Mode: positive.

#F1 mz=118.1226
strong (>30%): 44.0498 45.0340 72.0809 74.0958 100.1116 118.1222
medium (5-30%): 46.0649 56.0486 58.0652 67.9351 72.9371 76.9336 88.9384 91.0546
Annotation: Level 2: N,N-Diethylethanolamine | C6H15NO | [M+H]+ | CCN(CC)CCO. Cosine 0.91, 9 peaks. RT 45.3 min.
Peak assignments: 118.1222 C6H16NO+ (precursor); 100.1116 C6H14N+; 74.0958 C4H12N+; 72.0809 C4H10N+; 58.0652 C3H8N+; 56.0486 C3H6N+; 46.0649 C2H8N+; 45.0340 C2H5O+; 44.0498 C2H6N+

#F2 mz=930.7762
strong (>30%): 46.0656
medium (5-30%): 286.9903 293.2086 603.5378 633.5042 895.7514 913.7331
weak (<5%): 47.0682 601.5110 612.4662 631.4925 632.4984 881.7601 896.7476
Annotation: No annotation. RT 45.5 min.

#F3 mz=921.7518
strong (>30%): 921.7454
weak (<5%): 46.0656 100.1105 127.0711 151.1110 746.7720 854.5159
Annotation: No confident match or formula. RT 45.5 min.

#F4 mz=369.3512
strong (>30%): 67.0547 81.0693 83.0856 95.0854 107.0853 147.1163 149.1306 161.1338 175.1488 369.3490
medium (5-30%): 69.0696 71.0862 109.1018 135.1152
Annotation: The ion is C27H45+. RT 45.8 min.
Peak assignments: 369.3490 C27H45+ (precursor); 175.1488 C13H19+; 147.1163 C11H15+; 109.1018 C8H13+; 107.0853 C8H11+; 95.0854 C7H11+; 83.0856 C6H11+; 81.0693 C6H9+; 71.0862 C5H11+; 69.0696 C5H9+; 67.0547 C5H7+
Possible structures (probability): 17% Cholesterol, CC(C)CCCC(C)C1CCC2C3CC=C4CC(O)CCC4(C)C3CCC12C as [M+H-H2O]+; 6% 5-beta-cholestan-3-beta,6-beta-diol, CC(C)CCCC(C)C1CCC2C3CC(O)C4CC(O)CCC4(C)C3CCC12C as [M+H-2H2O]+; 6% 5beta-cholestane-3alpha,7alpha-diol, CC(C)CCCC(C)C1CCC2C3C(O)CC4CC(O)CCC4(C)C3CCC12C as [M+H-2H2O]+; 5% CC(C)CCCC(C)C1CCC2C3CC(O)C4=CCCCC4(C)C3CCC12C as [M+H-H2O]+; 66% none of these

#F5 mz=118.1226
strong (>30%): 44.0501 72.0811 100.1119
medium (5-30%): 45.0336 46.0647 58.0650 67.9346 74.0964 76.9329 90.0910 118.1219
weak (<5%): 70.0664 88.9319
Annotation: N,N-Diethylethanolamine, C6H15NO, [M+H]+, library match (level 2). SMILES CCN(CC)CCO. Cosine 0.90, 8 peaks. RT 45.8 min.
Peak assignments: 118.1219 C6H16NO+ (precursor); 100.1119 C6H14N+; 74.0964 C4H12N+; 72.0811 C4H10N+; 58.0650 C3H8N+; 46.0647 C2H8N+; 45.0336 C2H5O+; 44.0501 C2H6N+

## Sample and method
Organism: Homo sapiens
MS platform: 6545 Q-TOF LC/MS
Dataset: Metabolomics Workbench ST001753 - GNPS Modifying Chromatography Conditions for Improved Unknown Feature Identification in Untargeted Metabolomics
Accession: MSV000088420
